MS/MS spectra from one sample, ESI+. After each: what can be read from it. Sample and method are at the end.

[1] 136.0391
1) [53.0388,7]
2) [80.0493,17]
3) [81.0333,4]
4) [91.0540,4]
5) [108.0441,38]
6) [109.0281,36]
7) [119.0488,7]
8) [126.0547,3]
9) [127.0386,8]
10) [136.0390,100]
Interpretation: Composition C7H6NO2+; not identified further. Elutes at 1.1 min.
Annotated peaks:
53.0388 C4H5+ (C3HNO2 lost)
80.0493 C5H6N+ (C2O2 lost)
81.0333 C5H5O+ (C2HNO lost)
108.0441 C6H6NO+ (CO lost)
109.0281 C6H5O2+ (HCN lost)
136.0390 C7H6NO2+ precursor

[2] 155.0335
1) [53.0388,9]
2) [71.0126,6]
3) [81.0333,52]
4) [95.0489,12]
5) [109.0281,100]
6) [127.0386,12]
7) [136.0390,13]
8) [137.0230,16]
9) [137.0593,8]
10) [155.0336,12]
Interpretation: Composition C7H7O4+; not identified further. Elutes at 1.1 min.
Annotated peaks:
53.0388 C4H5+
71.0126 C3H3O2+ (C4H4O2 lost)
81.0333 C5H5O+ (C2H2O3 lost)
109.0281 C6H5O2+ (CH2O2 lost)
127.0386 C6H7O3+ (CO lost)
137.0230 C7H5O3+ (H2O lost)
155.0336 C7H7O4+ precursor

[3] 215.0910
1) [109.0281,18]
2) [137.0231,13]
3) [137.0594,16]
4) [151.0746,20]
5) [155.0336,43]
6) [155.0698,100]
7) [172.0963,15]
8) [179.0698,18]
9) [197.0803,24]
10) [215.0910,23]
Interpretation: Likely formula C10H14O5 ([M+H]+, ion C10H15O5+). Elutes at 0.9 min.
Annotated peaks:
109.0281 C6H5O2+
137.0231 C7H5O3+ (C3H10O2 lost)
137.0594 C8H9O2+ (C2H6O3 lost)
151.0746 C9H11O2+ (CH2O2 + H2O lost)
155.0336 C7H7O4+ (C3H8O lost)
155.0698 C8H11O3+ (C2H4O2 lost)
179.0698 C10H11O3+ (2 H2O lost)
197.0803 C10H13O4+ (H2O lost)
215.0910 C10H15O5+ precursor

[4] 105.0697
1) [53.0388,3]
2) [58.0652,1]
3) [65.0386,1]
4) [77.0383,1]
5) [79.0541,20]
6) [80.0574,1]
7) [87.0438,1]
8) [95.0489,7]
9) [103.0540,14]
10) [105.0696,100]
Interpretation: Composition C8H9+; not identified further. Elutes at 0.7 min.
Annotated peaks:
53.0388 C4H5+ (C4H4 lost)
79.0541 C6H7+ (C2H2 lost)
105.0696 C8H9+ precursor

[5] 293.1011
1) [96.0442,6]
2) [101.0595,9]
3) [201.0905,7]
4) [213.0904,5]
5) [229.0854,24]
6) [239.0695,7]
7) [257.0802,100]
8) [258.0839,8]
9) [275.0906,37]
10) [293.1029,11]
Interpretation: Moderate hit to Altenuene, COc1cc(O)c2c(c1)C1=CC(O)C(O)CC1(C)OC2=O; C15H16O6 as [M+H]+. The formula is firmer than the structure. Elutes at 0.9 min.
Annotated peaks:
201.0905 C13H13O2+ (C2H4O4 lost)
213.0904 C14H13O2+ (CH4O4 lost)
229.0854 C14H13O3+ (CH2O2 + H2O lost)
239.0695 C15H11O3+ (3 H2O lost)
257.0802 C15H13O4+ (2 H2O lost)
275.0906 C15H15O5+ (H2O lost)
293.1029 C15H17O6+ precursor

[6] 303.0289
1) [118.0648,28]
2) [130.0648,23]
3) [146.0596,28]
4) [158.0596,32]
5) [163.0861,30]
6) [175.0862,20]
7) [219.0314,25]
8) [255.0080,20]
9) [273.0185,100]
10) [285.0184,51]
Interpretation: Likely formula C12H12Cl2N2O3 ([M+H]+, ion C12H13Cl2N2O3+). Elutes at 1.1 min.
Annotated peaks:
118.0648 C8H8N+
130.0648 C9H8N+
146.0596 C9H8NO+
158.0596 C10H8NO+
163.0861 C9H11N2O+
175.0862 C10H11N2O+
219.0314 C11H8ClN2O+ (CH5ClO2 lost)
255.0080 C11H9Cl2N2O+ (CH4O2 lost)
273.0185 C11H11Cl2N2O2+ (CH2O lost)
285.0184 C12H11Cl2N2O2+ (H2O lost)

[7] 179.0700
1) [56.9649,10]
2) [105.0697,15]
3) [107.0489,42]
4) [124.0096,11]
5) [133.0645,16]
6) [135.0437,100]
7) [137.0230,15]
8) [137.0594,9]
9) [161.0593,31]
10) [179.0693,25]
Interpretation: Composition C10H11O3+; not identified further. Elutes at 0.7 min.
Annotated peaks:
105.0697 C8H9+ (C2H2O3 lost)
107.0489 C7H7O+ (C3H4O2 lost)
133.0645 C9H9O+ (CH2O2 lost)
135.0437 C8H7O2+ (C2H4O lost)
137.0230 C7H5O3+ (C3H6 lost)
137.0594 C8H9O2+ (C2H2O lost)
161.0593 C10H9O2+ (H2O lost)
179.0693 C10H11O3+ precursor

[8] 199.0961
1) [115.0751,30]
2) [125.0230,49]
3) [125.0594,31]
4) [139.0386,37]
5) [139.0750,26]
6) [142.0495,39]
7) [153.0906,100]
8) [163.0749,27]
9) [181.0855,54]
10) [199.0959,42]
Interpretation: Likely formula C10H14O4 ([M+H]+, ion C10H15O4+). Elutes at 1.1 min.
Annotated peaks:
115.0751 C6H11O2+ (C4H4O2 lost)
125.0230 C6H5O3+ (C4H10O lost)
125.0594 C7H9O2+ (C3H6O2 lost)
139.0386 C7H7O3+ (C3H8O lost)
139.0750 C8H11O2+ (C2H4O2 lost)
153.0906 C9H13O2+ (CH2O2 lost)
163.0749 C10H11O2+ (2 H2O lost)
181.0855 C10H13O3+ (H2O lost)
199.0959 C10H15O4+ precursor

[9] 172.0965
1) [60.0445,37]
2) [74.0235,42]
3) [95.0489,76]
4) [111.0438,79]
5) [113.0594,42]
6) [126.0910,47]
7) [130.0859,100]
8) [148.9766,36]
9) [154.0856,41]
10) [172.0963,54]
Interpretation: Composition C8H14NO3+; not identified further. Elutes at 0.8 min.
Annotated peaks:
60.0445 C2H6NO+
74.0235 C2H4NO2+ (C6H10O lost)
95.0489 C6H7O+ (C2H7NO2 lost)
111.0438 C6H7O2+ (C2H7NO lost)
113.0594 C6H9O2+ (C2H5NO lost)
126.0910 C7H12NO+ (CH2O2 lost)
130.0859 C6H12NO2+ (C2H2O lost)
154.0856 C8H12NO2+ (H2O lost)
172.0963 C8H14NO3+ precursor

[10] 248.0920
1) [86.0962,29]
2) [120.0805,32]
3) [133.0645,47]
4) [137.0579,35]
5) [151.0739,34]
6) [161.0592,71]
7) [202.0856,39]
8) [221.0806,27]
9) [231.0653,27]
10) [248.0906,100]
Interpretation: Composition C13H14NO4+; not identified further. Elutes at 0.9 min.
Annotated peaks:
120.0805 C8H10N+
133.0645 C9H9O+
161.0592 C10H9O2+ (C3H5NO2 lost)
202.0856 C12H12NO2+ (CH2O2 lost)
221.0806 C12H13O4+ (HCN lost)
231.0653 C13H11O4+ (NH3 lost)
248.0906 C13H14NO4+ precursor

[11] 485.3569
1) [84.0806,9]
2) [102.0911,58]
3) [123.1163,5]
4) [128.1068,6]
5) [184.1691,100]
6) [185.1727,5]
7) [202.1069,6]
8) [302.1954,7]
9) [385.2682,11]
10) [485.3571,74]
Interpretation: Likely formula C26H48N2O6 ([M+H]+, ion C26H49N2O6+). Elutes at 0.7 min.
Annotated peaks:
84.0806 C5H10N+
102.0911 C5H12NO+
123.1163 C9H15+
128.1068 C7H14NO+
184.1691 C11H22NO+
202.1069 C9H16NO4+
302.1954 C15H28NO5+
385.2682 C20H37N2O5+
485.3571 C26H49N2O6+ precursor
Possible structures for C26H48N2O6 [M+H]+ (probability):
CC1(C)CC(OC(=O)CCC(=O)OC2CC(C)(C)N(CCO)C(C)(C)C2)CC(C)(C)N1CCO: 49%
CCON1C(C)(C)CC(OC(=O)CCC(=O)OC2CC(C)(C)N(OCC)C(C)(C)C2)CC1(C)C: 5%
something else: 46%

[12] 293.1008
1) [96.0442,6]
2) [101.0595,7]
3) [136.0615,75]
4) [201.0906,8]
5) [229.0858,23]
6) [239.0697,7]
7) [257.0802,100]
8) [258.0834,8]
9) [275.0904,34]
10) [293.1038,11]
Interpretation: Composition C15H17O6+; not identified further. Elutes at 0.6 min.
Annotated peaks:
101.0595 C5H9O2+
201.0906 C13H13O2+ (C2H4O4 lost)
229.0858 C14H13O3+ (CH2O2 + H2O lost)
239.0697 C15H11O3+ (3 H2O lost)
257.0802 C15H13O4+ (2 H2O lost)
275.0904 C15H15O5+ (H2O lost)
293.1038 C15H17O6+ precursor

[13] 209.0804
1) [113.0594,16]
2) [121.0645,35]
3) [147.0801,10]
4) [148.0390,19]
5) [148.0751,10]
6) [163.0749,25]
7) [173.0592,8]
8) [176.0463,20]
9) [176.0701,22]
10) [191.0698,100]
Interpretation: Likely formula C11H12O4 ([M+H]+, ion C11H13O4+). Elutes at 1.1 min.
Annotated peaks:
113.0594 C6H9O2+ (C5H4O2 lost)
121.0645 C8H9O+ (C3H4O3 lost)
147.0801 C10H11O+ (CH2O3 lost)
163.0749 C10H11O2+ (CH2O2 lost)
173.0592 C11H9O2+ (2 H2O lost)
176.0463 C10H8O3+•
191.0698 C11H11O3+ (H2O lost)

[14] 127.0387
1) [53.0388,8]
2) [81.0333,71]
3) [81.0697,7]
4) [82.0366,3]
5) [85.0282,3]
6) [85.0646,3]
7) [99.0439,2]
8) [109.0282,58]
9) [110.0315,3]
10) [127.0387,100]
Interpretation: Composition C6H7O3+; not identified further. Elutes at 1.1 min.
Annotated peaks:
53.0388 C4H5+ (C2H2O3 lost)
81.0333 C5H5O+ (CH2O2 lost)
109.0282 C6H5O2+ (H2O lost)
127.0387 C6H7O3+ precursor

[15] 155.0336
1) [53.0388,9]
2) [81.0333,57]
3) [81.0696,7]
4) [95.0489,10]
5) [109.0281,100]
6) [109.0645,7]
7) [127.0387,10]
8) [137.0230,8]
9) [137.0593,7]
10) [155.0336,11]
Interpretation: Likely formula C7H6O4 ([M+H]+, ion C7H7O4+). Elutes at 0.7 min.
Annotated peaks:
53.0388 C4H5+
81.0333 C5H5O+ (C2H2O3 lost)
109.0281 C6H5O2+ (CH2O2 lost)
127.0387 C6H7O3+ (CO lost)
137.0230 C7H5O3+ (H2O lost)
155.0336 C7H7O4+ precursor

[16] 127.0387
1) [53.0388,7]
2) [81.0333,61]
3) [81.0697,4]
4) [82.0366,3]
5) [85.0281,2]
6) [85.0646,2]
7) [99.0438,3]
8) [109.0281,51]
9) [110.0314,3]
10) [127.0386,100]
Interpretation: Composition C6H7O3+; not identified further. Elutes at 0.8 min.
Annotated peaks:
53.0388 C4H5+ (C2H2O3 lost)
81.0333 C5H5O+ (CH2O2 lost)
99.0438 C5H7O2+ (CO lost)
109.0281 C6H5O2+ (H2O lost)
127.0386 C6H7O3+ precursor

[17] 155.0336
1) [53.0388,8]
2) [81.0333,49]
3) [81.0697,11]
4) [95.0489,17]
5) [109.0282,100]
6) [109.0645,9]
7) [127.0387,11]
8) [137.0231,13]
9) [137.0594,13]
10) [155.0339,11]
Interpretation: Composition C7H7O4+; not identified further. Elutes at 0.9 min.
Annotated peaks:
53.0388 C4H5+
81.0333 C5H5O+ (C2H2O3 lost)
109.0282 C6H5O2+ (CH2O2 lost)
127.0387 C6H7O3+ (CO lost)
137.0231 C7H5O3+ (H2O lost)
155.0339 C7H7O4+ precursor

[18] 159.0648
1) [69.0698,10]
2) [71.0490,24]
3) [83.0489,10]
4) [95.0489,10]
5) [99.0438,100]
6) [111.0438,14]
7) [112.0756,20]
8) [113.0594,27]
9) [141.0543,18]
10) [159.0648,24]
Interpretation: Composition C7H11O4+; not identified further. Elutes at 0.7 min.
Annotated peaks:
69.0698 C5H9+ (C2H2O4 lost)
71.0490 C4H7O+ (C3H4O3 lost)
83.0489 C5H7O+ (C2H4O3 lost)
95.0489 C6H7O+ (CH2O2 + H2O lost)
99.0438 C5H7O2+ (C2H4O2 lost)
111.0438 C6H7O2+ (CH4O2 lost)
113.0594 C6H9O2+ (CH2O2 lost)
141.0543 C7H9O3+ (H2O lost)
159.0648 C7H11O4+ precursor

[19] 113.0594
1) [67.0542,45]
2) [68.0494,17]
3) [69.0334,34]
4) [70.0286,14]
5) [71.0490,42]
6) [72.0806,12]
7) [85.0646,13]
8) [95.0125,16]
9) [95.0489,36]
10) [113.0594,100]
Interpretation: Composition C6H9O2+; not identified further. Elutes at 1.0 min.
Annotated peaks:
67.0542 C5H7+ (CH2O2 lost)
69.0334 C4H5O+ (C2H4O lost)
71.0490 C4H7O+ (C2H2O lost)
85.0646 C5H9O+ (CO lost)
95.0489 C6H7O+ (H2O lost)
113.0594 C6H9O2+ precursor
Possible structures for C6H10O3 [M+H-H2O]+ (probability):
(Hydroxyethyl)methacrylate, C=C(C)C(=O)OCCO: 14%
something else: 86%

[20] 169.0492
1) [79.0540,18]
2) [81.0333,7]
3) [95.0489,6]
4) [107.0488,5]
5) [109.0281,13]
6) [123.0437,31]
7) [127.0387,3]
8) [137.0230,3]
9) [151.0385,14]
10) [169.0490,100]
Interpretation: Composition C8H9O4+; not identified further. Elutes at 0.7 min.
Annotated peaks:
79.0540 C6H7+ (C2H2O4 lost)
81.0333 C5H5O+ (C3H4O3 lost)
95.0489 C6H7O+ (C2H2O3 lost)
107.0488 C7H7O+ (CH2O3 lost)
109.0281 C6H5O2+ (C2H4O2 lost)
123.0437 C7H7O2+ (CH2O2 lost)
127.0387 C6H7O3+ (C2H2O lost)
137.0230 C7H5O3+ (CH4O lost)
151.0385 C8H7O3+ (H2O lost)
169.0490 C8H9O4+ precursor

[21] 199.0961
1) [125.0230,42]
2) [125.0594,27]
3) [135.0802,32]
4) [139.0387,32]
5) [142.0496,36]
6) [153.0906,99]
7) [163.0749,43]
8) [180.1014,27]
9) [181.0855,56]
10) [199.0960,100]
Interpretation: Likely formula C10H14O4 ([M+H]+, ion C10H15O4+). Elutes at 0.7 min.
Annotated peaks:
125.0230 C6H5O3+ (C4H10O lost)
125.0594 C7H9O2+ (C3H6O2 lost)
135.0802 C9H11O+ (CH2O2 + H2O lost)
139.0387 C7H7O3+ (C3H8O lost)
153.0906 C9H13O2+ (CH2O2 lost)
163.0749 C10H11O2+ (2 H2O lost)
181.0855 C10H13O3+ (H2O lost)
199.0960 C10H15O4+ precursor

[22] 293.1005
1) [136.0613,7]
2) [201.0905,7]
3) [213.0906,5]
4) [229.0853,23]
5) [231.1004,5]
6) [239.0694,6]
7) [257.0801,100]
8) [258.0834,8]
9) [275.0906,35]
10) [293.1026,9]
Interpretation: [M+H]+ of C15H16O6. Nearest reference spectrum Altenuene, COc1cc(O)c2c(c1)C1=CC(O)C(O)CC1(C)OC2=O; the fit is partial, so an isomer is as likely. Elutes at 1.0 min.
Annotated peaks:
201.0905 C13H13O2+ (C2H4O4 lost)
213.0906 C14H13O2+ (CH4O4 lost)
229.0853 C14H13O3+ (CH2O2 + H2O lost)
231.1004 C14H15O3+ (CH2O3 lost)
239.0694 C15H11O3+ (3 H2O lost)
257.0801 C15H13O4+ (2 H2O lost)
275.0906 C15H15O5+ (H2O lost)
293.1026 C15H17O6+ precursor

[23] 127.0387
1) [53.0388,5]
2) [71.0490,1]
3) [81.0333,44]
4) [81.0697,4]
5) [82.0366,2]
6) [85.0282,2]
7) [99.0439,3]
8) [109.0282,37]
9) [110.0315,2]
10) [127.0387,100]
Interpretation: Composition C6H7O3+; not identified further. Elutes at 0.9 min.
Annotated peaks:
53.0388 C4H5+ (C2H2O3 lost)
81.0333 C5H5O+ (CH2O2 lost)
85.0282 C4H5O2+ (C2H2O lost)
99.0439 C5H7O2+ (CO lost)
109.0282 C6H5O2+ (H2O lost)
127.0387 C6H7O3+ precursor

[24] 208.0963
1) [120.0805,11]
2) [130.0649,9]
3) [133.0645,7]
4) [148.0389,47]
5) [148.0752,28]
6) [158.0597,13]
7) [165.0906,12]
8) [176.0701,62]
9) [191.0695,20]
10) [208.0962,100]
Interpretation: Composition C11H14NO3+; not identified further. Elutes at 0.8 min.
Annotated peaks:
120.0805 C8H10N+ (C3H4O3 lost)
130.0649 C9H8N+ (C2H6O3 lost)
133.0645 C9H9O+ (C2H5NO2 lost)
148.0389 C8H6NO2+ (C3H8O lost)
148.0752 C9H10NO+ (C2H4O2 lost)
158.0597 C10H8NO+ (CH6O2 lost)
165.0906 C10H13O2+ (HNCO lost)
176.0701 C10H10NO2+ (CH4O lost)
191.0695 C11H11O3+ (NH3 lost)
208.0962 C11H14NO3+ precursor

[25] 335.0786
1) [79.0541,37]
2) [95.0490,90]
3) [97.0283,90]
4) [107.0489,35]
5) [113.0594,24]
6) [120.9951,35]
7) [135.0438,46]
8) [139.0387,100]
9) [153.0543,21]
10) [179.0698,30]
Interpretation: C13H19O8S+ fits the precursor and fragments; [M+H]+ of C13H18O8S. Structure not assigned. Elutes at 0.6 min.
Annotated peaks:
79.0541 C6H7+
95.0490 C6H7O+
97.0283 C5H5O2+
107.0489 C7H7O+
113.0594 C6H9O2+
120.9951 C3H5O3S+
135.0438 C8H7O2+
139.0387 C7H7O3+
153.0543 C8H9O3+
179.0698 C10H11O3+

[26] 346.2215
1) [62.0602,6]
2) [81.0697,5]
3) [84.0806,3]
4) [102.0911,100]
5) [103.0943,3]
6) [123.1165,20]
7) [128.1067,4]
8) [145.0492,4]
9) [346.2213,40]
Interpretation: Composition C17H32NO6+; not identified further. Elutes at 0.9 min.
Annotated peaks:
62.0602 C2H8NO+
81.0697 C6H9+
102.0911 C5H12NO+
123.1165 C9H15+
145.0492 C6H9O4+
346.2213 C17H32NO6+ precursor

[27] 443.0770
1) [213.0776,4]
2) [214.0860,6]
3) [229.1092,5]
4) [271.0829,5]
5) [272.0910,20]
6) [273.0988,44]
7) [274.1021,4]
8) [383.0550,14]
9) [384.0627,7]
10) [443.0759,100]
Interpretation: Unknown. Elutes at 0.7 min.

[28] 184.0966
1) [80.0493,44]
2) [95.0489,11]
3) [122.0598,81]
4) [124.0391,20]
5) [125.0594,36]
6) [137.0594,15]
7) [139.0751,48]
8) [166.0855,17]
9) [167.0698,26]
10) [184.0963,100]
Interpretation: Likely formula C9H13NO3 ([M+H]+, ion C9H14NO3+). Elutes at 0.9 min.
Annotated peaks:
80.0493 C5H6N+
95.0489 C6H7O+ (C3H7NO2 lost)
122.0598 C7H8NO+ (C2H6O2 lost)
124.0391 C6H6NO2+ (C3H8O lost)
125.0594 C7H9O2+ (C2H5NO lost)
137.0594 C8H9O2+ (CH5NO lost)
139.0751 C8H11O2+ (CH3NO lost)
166.0855 C9H12NO2+ (H2O lost)
167.0698 C9H11O3+ (NH3 lost)
184.0963 C9H14NO3+ precursor
Possible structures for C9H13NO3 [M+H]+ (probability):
3-Aipta, CC(=O)C1=C(O)C(C(C)C)NC1=O: 18%
something else: 82%

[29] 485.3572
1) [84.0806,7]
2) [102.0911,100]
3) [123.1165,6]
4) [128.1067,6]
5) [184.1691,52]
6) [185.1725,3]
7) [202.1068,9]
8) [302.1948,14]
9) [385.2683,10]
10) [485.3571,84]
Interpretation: Likely formula C26H48N2O6 ([M+H]+, ion C26H49N2O6+). Elutes at 1.1 min.
Annotated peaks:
84.0806 C5H10N+
102.0911 C5H12NO+
123.1165 C9H15+
128.1067 C7H14NO+
184.1691 C11H22NO+
202.1068 C9H16NO4+
302.1948 C15H28NO5+
385.2683 C20H37N2O5+
485.3571 C26H49N2O6+ precursor
Possible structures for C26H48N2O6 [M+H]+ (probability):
CC1(C)CC(OC(=O)CCC(=O)OC2CC(C)(C)N(CCO)C(C)(C)C2)CC(C)(C)N1CCO: 49%
CCON1C(C)(C)CC(OC(=O)CCC(=O)OC2CC(C)(C)N(OCC)C(C)(C)C2)CC1(C)C: 5%
something else: 46%

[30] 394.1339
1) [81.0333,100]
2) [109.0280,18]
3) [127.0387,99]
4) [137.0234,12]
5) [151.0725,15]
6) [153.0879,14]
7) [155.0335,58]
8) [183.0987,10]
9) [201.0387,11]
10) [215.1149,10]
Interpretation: Likely formula C15H20O11 ([M+NH4]+, ion C15H24NO11+). Elutes at 1.0 min.
Annotated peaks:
81.0333 C5H5O+
109.0280 C6H5O2+
127.0387 C6H7O3+
137.0234 C7H5O3+
155.0335 C7H7O4+
201.0387 C8H9O6+

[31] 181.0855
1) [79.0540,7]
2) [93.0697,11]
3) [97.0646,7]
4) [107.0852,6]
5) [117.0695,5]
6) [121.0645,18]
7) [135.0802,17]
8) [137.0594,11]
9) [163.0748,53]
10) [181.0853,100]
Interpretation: Composition C10H13O3+; not identified further. Elutes at 1.1 min.
Annotated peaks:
79.0540 C6H7+
93.0697 C7H9+ (C3H4O3 lost)
97.0646 C6H9O+ (C4H4O2 lost)
107.0852 C8H11+ (C2H2O3 lost)
117.0695 C9H9+ (CH2O2 + H2O lost)
121.0645 C8H9O+ (C2H4O2 lost)
135.0802 C9H11O+ (CH2O2 lost)
137.0594 C8H9O2+ (C2H4O lost)
163.0748 C10H11O2+ (H2O lost)
181.0853 C10H13O3+ precursor

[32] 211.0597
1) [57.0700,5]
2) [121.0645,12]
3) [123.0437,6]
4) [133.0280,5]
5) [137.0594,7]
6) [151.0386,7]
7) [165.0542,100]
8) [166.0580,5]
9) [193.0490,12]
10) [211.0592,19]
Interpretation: Likely formula C10H10O5 ([M+H]+, ion C10H11O5+). Elutes at 0.9 min.
Annotated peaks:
121.0645 C8H9O+ (C2H2O4 lost)
123.0437 C7H7O2+ (C3H4O3 lost)
133.0280 C8H5O2+ (C2H6O3 lost)
137.0594 C8H9O2+ (C2H2O3 lost)
151.0386 C8H7O3+ (C2H4O2 lost)
165.0542 C9H9O3+ (CH2O2 lost)
193.0490 C10H9O4+ (H2O lost)
211.0592 C10H11O5+ precursor

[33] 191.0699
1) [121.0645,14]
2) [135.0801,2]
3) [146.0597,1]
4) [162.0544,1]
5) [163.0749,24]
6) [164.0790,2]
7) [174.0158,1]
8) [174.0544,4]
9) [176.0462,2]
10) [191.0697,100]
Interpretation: Composition C11H11O3+; not identified further. Elutes at 1.0 min.
Annotated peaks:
121.0645 C8H9O+ (C3H2O2 lost)
135.0801 C9H11O+ (C2O2 lost)
163.0749 C10H11O2+ (CO lost)
191.0697 C11H11O3+ precursor

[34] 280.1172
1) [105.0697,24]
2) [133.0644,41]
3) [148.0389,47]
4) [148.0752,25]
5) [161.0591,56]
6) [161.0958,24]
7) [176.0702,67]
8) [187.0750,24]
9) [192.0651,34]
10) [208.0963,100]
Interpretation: Composition C14H18NO5+; not identified further. Elutes at 1.0 min.
Annotated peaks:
105.0697 C8H9+
133.0644 C9H9O+
148.0389 C8H6NO2+
148.0752 C9H10NO+
161.0591 C10H9O2+
161.0958 C11H13O+
176.0702 C10H10NO2+
187.0750 C12H11O2+ (C2H7NO3 lost)
192.0651 C10H10NO3+ (C4H8O2 lost)
208.0963 C11H14NO3+ (C3H4O2 lost)
Possible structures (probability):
C=C1C(O)C2(C(=O)N1OC)C(=CCC)C=CC(=O)C2O as [M+H]+: 32%
CCC=C1C=CC(=O)C(O)C12C(=O)N(OC)C1(C)OC21 as [M+H]+: 8%
CC=CC1C=CC(=O)C(O)C12C(=O)N(OC)C(C)(O)C2O as [M+H-H2O]+: 4%
something else: 56%

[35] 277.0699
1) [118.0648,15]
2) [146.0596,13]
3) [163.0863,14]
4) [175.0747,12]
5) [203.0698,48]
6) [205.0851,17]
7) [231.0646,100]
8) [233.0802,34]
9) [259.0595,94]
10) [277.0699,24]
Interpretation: Likely formula C14H12O6 ([M+H]+, ion C14H13O6+). Elutes at 1.1 min.
Annotated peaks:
175.0747 C11H11O2+
203.0698 C12H11O3+ (C2H2O3 lost)
205.0851 C12H13O3+ (C2O3 lost)
231.0646 C13H11O4+ (CH2O2 lost)
233.0802 C13H13O4+ (CO2 lost)
259.0595 C14H11O5+ (H2O lost)
277.0699 C14H13O6+ precursor

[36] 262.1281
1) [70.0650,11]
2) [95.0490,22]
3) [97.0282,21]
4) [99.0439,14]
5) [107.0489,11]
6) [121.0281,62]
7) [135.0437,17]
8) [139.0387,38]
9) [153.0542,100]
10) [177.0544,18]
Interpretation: Likely formula C11H16O6 ([M+NH4]+, ion C11H20NO6+). Elutes at 1.1 min.
Annotated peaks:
95.0490 C6H7O+
97.0282 C5H5O2+
99.0439 C5H7O2+
107.0489 C7H7O+
121.0281 C7H5O2+
135.0437 C8H7O2+
139.0387 C7H7O3+
153.0542 C8H9O3+
177.0544 C10H9O3+ (CH11NO3 lost)

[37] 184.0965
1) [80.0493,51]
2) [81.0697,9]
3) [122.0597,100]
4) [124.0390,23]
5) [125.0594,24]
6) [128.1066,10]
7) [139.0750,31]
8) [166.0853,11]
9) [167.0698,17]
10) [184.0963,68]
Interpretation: Composition C9H14NO3+; not identified further. Elutes at 1.1 min.
Annotated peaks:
80.0493 C5H6N+
81.0697 C6H9+
122.0597 C7H8NO+ (C2H6O2 lost)
124.0390 C6H6NO2+ (C3H8O lost)
125.0594 C7H9O2+ (C2H5NO lost)
128.1066 C7H14NO+ (C2O2 lost)
139.0750 C8H11O2+ (CH3NO lost)
166.0853 C9H12NO2+ (H2O lost)
167.0698 C9H11O3+ (NH3 lost)
184.0963 C9H14NO3+ precursor

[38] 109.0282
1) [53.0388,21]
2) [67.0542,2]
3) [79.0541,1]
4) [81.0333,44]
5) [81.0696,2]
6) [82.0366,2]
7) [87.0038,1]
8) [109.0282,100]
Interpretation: Composition C6H5O2+; not identified further. Elutes at 1.1 min.
Annotated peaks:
53.0388 C4H5+ (C2O2 lost)
81.0333 C5H5O+ (CO lost)
109.0282 C6H5O2+ precursor

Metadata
Mass spectrometer: Q Exactive
Sample: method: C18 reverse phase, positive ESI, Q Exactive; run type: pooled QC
Project: Chemical and Genetic Fungal Diversity
